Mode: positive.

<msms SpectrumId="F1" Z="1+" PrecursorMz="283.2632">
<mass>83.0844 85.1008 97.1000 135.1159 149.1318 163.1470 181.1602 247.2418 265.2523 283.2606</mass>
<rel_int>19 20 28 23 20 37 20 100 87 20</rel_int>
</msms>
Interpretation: Ion formula C18H35O2+; adduct and structure open. It comes off at 5.4 min.
Peaks: 83.0844 C6H11+ | 85.1008 C6H13+ loss of C12H22O2 | 97.1000 C7H13+ loss of C11H22O2 | 135.1159 C10H15+ loss of C8H20O2 | 149.1318 C11H17+ loss of C7H18O2 | 247.2418 C18H31+ loss of 2 H2O | 265.2523 C18H33O+ loss of H2O | 283.2606 precursor

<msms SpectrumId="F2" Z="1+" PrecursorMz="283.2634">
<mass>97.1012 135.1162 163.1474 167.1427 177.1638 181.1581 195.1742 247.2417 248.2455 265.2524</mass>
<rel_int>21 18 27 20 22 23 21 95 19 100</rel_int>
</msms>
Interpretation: Ion formula C18H35O2+; adduct and structure open. It comes off at 5.4 min.
Peaks: 97.1012 C7H13+ loss of C11H22O2 | 135.1162 C10H15+ loss of C8H20O2 | 167.1427 C11H19O+ loss of C7H16O | 181.1581 C12H21O+ loss of C6H14O | 195.1742 C13H23O+ loss of C5H12O | 247.2417 C18H31+ loss of 2 H2O | 265.2524 C18H33O+ loss of H2O

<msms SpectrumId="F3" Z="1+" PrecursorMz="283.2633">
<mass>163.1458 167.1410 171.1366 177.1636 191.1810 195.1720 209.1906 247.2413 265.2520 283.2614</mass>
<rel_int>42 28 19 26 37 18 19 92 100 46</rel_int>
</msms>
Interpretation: Ion formula C18H35O2+; adduct and structure open. It comes off at 5.5 min.
Peaks: 171.1366 C10H19O2+ loss of C8H16 | 209.1906 C14H25O+ loss of C4H10O | 247.2413 C18H31+ loss of 2 H2O | 265.2520 C18H33O+ loss of H2O | 283.2614 precursor

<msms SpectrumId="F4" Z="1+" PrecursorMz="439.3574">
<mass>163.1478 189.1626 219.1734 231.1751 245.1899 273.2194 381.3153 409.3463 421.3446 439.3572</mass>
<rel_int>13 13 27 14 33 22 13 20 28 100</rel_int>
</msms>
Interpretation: Ion formula C30H47O2+; adduct and structure open. It comes off at 5.8 min.
Peaks: 163.1478 C12H19+ | 189.1626 C14H21+ | 219.1734 C15H23O+ | 231.1751 C16H23O+ | 245.1899 C17H25O+ loss of C13H22O | 273.2194 C19H29O+ loss of C11H18O | 381.3153 C27H41O+ loss of C3H6O | 409.3463 C29H45O+ loss of CH2O | 421.3446 C30H45O+ loss of H2O | 439.3572 precursor

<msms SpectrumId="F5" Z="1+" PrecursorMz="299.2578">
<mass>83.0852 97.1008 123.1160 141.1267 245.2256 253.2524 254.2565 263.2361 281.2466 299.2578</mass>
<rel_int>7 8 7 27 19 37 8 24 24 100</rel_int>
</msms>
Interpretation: Ion formula C18H35O3+; adduct and structure open. Likely class: Fatty Acyls. It comes off at 5.6 min.
Peaks: 83.0852 C6H11+ | 97.1008 C7H13+ | 123.1160 C9H15+ loss of C9H20O3 | 141.1267 C9H17O+ loss of C9H18O2 | 245.2256 C18H29+ loss of 3 H2O | 253.2524 C17H33O+ loss of CH2O2 | 263.2361 C18H31O+ loss of 2 H2O | 281.2466 C18H33O2+ loss of H2O | 299.2578 precursor

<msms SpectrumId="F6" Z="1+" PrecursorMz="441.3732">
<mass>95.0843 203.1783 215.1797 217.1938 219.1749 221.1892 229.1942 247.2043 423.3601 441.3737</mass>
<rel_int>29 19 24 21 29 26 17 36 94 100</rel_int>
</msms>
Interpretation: Ion formula C30H49O2+; adduct and structure open. It comes off at 5.6 min.
Peaks: 95.0843 C7H11+ | 203.1783 C15H23+ | 215.1797 C16H23+ | 217.1938 C16H25+ | 219.1749 C15H23O+ | 221.1892 C15H25O+ | 229.1942 C17H25+ | 247.2043 C17H27O+ loss of C13H22O | 423.3601 C30H47O+ loss of H2O | 441.3737 precursor
Chance of each structure: soyasapogenol B, CC1(C)CC(O)C2(C)CCC3(C)C(=CCC4C5(C)CCC(O)C(C)(CO)C5CCC43C)C2C1 as [M+H-H2O]+ 0.15 | allobetulone, CC1(C)CCC23CCC4(C)C(CCC5C6(C)CCC(=O)C(C)(C)C6CCC54C)C2C1OC3 as [M+H]+ 0.12 | Karounidiol, CC1(CO)CCC2(C)CCC3(C)C4=CCC5C(C)(CCC(O)C5(C)C)C4=CCC3(C)C2C1 as [M+H]+ 0.12 | 18beta-Olean-12-ene-3beta-23,28-triol, CC1(C)CCC2(CO)CCC3(C)C(=CCC4C5(C)CCC(O)C(C)(CO)C5CCC43C)C2C1 as [M+H-H2O]+ 0.05 | Mupinensisone, CC1(CO)CCC2(C)CCC3(C)C(=CCC4C5(C)CCC(=O)C(C)(C)C5CCC43C)C2C1 as [M+H]+ 0.04 | something else 0.52

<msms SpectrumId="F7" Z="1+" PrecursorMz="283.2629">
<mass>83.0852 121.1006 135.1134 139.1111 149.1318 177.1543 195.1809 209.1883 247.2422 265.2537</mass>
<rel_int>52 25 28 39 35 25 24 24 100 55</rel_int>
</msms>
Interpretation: Ion formula C18H35O2+; adduct and structure open. It comes off at 5.5 min.
Peaks: 83.0852 C6H11+ | 121.1006 C9H13+ loss of C9H22O2 | 139.1111 C9H15O+ loss of C9H20O | 149.1318 C11H17+ loss of C7H18O2 | 209.1883 C14H25O+ loss of C4H10O | 247.2422 C18H31+ loss of 2 H2O

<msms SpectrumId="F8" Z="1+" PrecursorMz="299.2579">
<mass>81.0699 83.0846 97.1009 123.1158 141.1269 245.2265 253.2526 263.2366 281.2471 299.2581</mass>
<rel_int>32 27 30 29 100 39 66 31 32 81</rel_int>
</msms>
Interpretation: Ion formula C18H35O3+; adduct and structure open. Likely class: Fatty Acyls. It comes off at 5.6 min.
Peaks: 81.0699 C6H9+ | 83.0846 C6H11+ | 97.1009 C7H13+ | 123.1158 C9H15+ loss of C9H20O3 | 141.1269 C9H17O+ loss of C9H18O2 | 245.2265 C18H29+ loss of 3 H2O | 253.2526 C17H33O+ loss of CH2O2 | 263.2366 C18H31O+ loss of 2 H2O | 281.2471 C18H33O2+ loss of H2O | 299.2581 precursor

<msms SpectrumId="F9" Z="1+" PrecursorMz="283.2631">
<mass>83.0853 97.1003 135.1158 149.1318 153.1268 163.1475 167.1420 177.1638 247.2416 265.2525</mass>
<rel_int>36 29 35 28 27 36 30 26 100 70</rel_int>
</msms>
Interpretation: Ion formula C18H35O2+; adduct and structure open. It comes off at 5.4 min.
Peaks: 83.0853 C6H11+ | 97.1003 C7H13+ loss of C11H22O2 | 135.1158 C10H15+ loss of C8H20O2 | 149.1318 C11H17+ loss of C7H18O2 | 153.1268 C10H17O+ loss of C8H18O | 167.1420 C11H19O+ loss of C7H16O | 247.2416 C18H31+ loss of 2 H2O | 265.2525 C18H33O+ loss of H2O

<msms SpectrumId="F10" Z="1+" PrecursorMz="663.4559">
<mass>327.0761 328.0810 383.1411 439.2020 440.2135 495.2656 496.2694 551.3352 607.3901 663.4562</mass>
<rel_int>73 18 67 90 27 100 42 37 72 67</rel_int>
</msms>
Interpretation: Formula C42H63O4P, ion [M+H]+. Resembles Tris(2,4-di-tert-butylphenyl)phosphate (CC(C)(C)c1ccc(OP(=O)(Oc2ccc(C(C)(C)C)cc2C(C)(C)C)Oc2ccc(C(C)(C)C)cc2C(C)(C)C)c(C(C)(C)C)c1) but not peak for peak; possibly an isomer. Compound class: Organic acids and derivatives / Organic phosphoric acids and derivatives. It comes off at 9.9 min.
Peaks: 327.0761 C18H16O4P+ | 383.1411 C22H24O4P+ | 439.2020 C26H32O4P+ | 495.2656 C30H40O4P+ loss of C12H24 | 607.3901 C38H56O4P+ loss of C4H8 | 663.4562 precursor

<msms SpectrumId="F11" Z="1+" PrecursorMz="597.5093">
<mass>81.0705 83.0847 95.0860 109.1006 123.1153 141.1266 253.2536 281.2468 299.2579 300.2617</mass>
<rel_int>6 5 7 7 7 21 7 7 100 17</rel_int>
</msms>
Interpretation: Ion formula C36H69O6+; adduct and structure open. Likely class: Fatty Acyls. It comes off at 5.6 min.
Peaks: 81.0705 C6H9+ | 83.0847 C6H11+ | 95.0860 C7H11+ | 109.1006 C8H13+ | 123.1153 C9H15+ | 141.1266 C9H17O+ | 253.2536 C17H33O+ | 281.2468 C18H33O2+ | 299.2579 C18H35O3+

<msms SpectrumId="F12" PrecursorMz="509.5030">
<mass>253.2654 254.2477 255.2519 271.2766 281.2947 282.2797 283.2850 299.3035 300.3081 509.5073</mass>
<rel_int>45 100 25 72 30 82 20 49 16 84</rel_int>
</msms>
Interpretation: No confident match or formula. It comes off at 9.3 min.

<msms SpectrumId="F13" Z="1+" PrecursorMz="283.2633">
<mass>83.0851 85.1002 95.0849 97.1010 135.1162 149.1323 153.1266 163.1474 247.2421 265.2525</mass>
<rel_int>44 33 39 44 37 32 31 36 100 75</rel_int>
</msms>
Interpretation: Ion formula C18H35O2+; adduct and structure open. It comes off at 5.4 min.
Peaks: 83.0851 C6H11+ | 85.1002 C6H13+ loss of C12H22O2 | 95.0849 C7H11+ loss of C11H24O2 | 97.1010 C7H13+ loss of C11H22O2 | 135.1162 C10H15+ loss of C8H20O2 | 149.1323 C11H17+ loss of C7H18O2 | 153.1266 C10H17O+ loss of C8H18O | 247.2421 C18H31+ loss of 2 H2O | 265.2525 C18H33O+ loss of H2O

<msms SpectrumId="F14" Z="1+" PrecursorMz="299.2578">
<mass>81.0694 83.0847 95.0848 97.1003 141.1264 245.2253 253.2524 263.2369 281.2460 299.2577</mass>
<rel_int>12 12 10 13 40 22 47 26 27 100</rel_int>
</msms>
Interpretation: Ion formula C18H35O3+; adduct and structure open. Likely class: Fatty Acyls. It comes off at 5.6 min.
Peaks: 81.0694 C6H9+ | 83.0847 C6H11+ | 95.0848 C7H11+ | 97.1003 C7H13+ | 141.1264 C9H17O+ loss of C9H18O2 | 245.2253 C18H29+ loss of 3 H2O | 253.2524 C17H33O+ loss of CH2O2 | 263.2369 C18H31O+ loss of 2 H2O | 281.2460 C18H33O2+ loss of H2O | 299.2577 precursor

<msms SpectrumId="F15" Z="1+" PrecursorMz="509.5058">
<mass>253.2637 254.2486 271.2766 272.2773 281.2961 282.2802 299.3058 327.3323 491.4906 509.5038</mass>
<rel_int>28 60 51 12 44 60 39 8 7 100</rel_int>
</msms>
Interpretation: Likely formula C32H64N2O2 ([M+H]+, ion C32H65N2O2+). Likely class: Fatty Acyls. It comes off at 9.3 min.
Peaks: 253.2637 C16H33N2+ | 254.2486 C16H32NO+ | 281.2961 C18H37N2+ | 282.2802 C18H36NO+ | 299.3058 C18H39N2O+ | 491.4906 C32H63N2O+ loss of H2O | 509.5038 precursor
Chance of each structure for C32H64N2O2 [M+H]+: N-[2-(tetradecanoylamino)ethyl]hexadecanamide, CCCCCCCCCCCCCCCC(=O)NCCNC(=O)CCCCCCCCCCCCC 0.50 | something else 0.50

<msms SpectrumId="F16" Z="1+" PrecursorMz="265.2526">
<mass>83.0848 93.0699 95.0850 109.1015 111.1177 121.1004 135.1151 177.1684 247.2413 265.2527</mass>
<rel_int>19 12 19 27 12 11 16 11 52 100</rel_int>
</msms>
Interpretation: Ion formula C18H33O+; adduct and structure open. Likely class: Fatty Acyls. It comes off at 5.4 min.
Peaks: 83.0848 C6H11+ loss of C12H22O | 93.0699 C7H9+ loss of C11H24O | 95.0850 C7H11+ loss of C11H22O | 109.1015 C8H13+ loss of C10H20O | 121.1004 C9H13+ loss of C9H20O | 247.2413 C18H31+ loss of H2O | 265.2527 precursor

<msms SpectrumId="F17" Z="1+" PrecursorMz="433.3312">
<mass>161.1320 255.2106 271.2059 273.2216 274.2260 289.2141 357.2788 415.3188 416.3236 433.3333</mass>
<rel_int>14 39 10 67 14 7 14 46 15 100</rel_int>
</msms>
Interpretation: Ion formula C27H45O4+; adduct and structure open. It comes off at 5.3 min.
Peaks: 161.1320 C12H17+ | 255.2106 C19H27+ loss of C8H18O4 | 271.2059 C19H27O+ loss of C8H18O3 | 273.2216 C19H29O+ loss of C8H16O3 | 289.2141 C19H29O2+ loss of C8H16O2 | 357.2788 C24H37O2+ loss of C3H8O2 | 415.3188 C27H43O3+ loss of H2O | 433.3333 precursor

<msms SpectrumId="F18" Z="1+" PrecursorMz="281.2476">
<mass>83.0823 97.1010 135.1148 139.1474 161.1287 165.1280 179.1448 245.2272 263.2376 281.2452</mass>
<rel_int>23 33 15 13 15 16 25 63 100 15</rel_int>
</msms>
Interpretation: Ion formula C18H33O2+; adduct and structure open. Likely class: Fatty Acyls. It comes off at 6.5 min.
Peaks: 97.1010 C7H13+ loss of C11H20O2 | 139.1474 C10H19+ loss of C8H14O2 | 165.1280 C11H17O+ loss of C7H16O | 245.2272 C18H29+ loss of 2 H2O | 263.2376 C18H31O+ loss of H2O | 281.2452 precursor

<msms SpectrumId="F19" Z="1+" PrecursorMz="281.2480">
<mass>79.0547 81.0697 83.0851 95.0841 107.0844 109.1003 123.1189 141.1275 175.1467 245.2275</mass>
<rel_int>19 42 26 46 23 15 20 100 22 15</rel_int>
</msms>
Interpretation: Ion formula C18H33O2+; adduct and structure open. Possibly an in-source product of F14. It comes off at 5.6 min.
Peaks: 79.0547 C6H7+ | 81.0697 C6H9+ | 83.0851 C6H11+ loss of C12H22O2 | 95.0841 C7H11+ loss of C11H22O2 | 107.0844 C8H11+ loss of C10H22O2 | 109.1003 C8H13+ loss of C10H20O2 | 141.1275 C9H17O+ loss of C9H16O

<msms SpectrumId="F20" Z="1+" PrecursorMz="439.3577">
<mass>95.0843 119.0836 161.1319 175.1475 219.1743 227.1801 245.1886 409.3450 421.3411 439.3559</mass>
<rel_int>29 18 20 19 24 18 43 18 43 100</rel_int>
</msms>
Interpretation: Ion formula C30H47O2+; adduct and structure open. It comes off at 5.8 min.
Peaks: 95.0843 C7H11+ | 161.1319 C12H17+ | 175.1475 C13H19+ | 219.1743 C15H23O+ | 227.1801 C17H23+ | 245.1886 C17H25O+ loss of C13H22O | 409.3450 C29H45O+ loss of CH2O | 439.3559 precursor

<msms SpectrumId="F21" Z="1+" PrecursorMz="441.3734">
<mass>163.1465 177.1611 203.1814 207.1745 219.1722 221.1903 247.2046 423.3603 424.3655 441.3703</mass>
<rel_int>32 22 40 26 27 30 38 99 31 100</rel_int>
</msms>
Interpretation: Ion formula C30H49O2+; adduct and structure open. Likely class: Prenol lipids. It comes off at 5.6 min.
Peaks: 163.1465 C12H19+ | 207.1745 C14H23O+ | 219.1722 C15H23O+ | 221.1903 C15H25O+ | 247.2046 C17H27O+ loss of C13H22O | 423.3603 C30H47O+ loss of H2O | 441.3703 precursor

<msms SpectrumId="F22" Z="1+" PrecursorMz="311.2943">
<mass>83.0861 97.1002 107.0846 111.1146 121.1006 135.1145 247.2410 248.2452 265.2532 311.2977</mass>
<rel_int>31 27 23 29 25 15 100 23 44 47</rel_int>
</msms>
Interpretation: Likely formula C20H38O2 ([M+H]+, ion C20H39O2+). Likely class: Fatty Acyls. It comes off at 6.8 min.
Peaks: 83.0861 C6H11+ | 97.1002 C7H13+ | 107.0846 C8H11+ | 121.1006 C9H13+ loss of C11H26O2 | 247.2410 C18H31+ loss of C2H8O2 | 265.2532 C18H33O+ loss of C2H6O
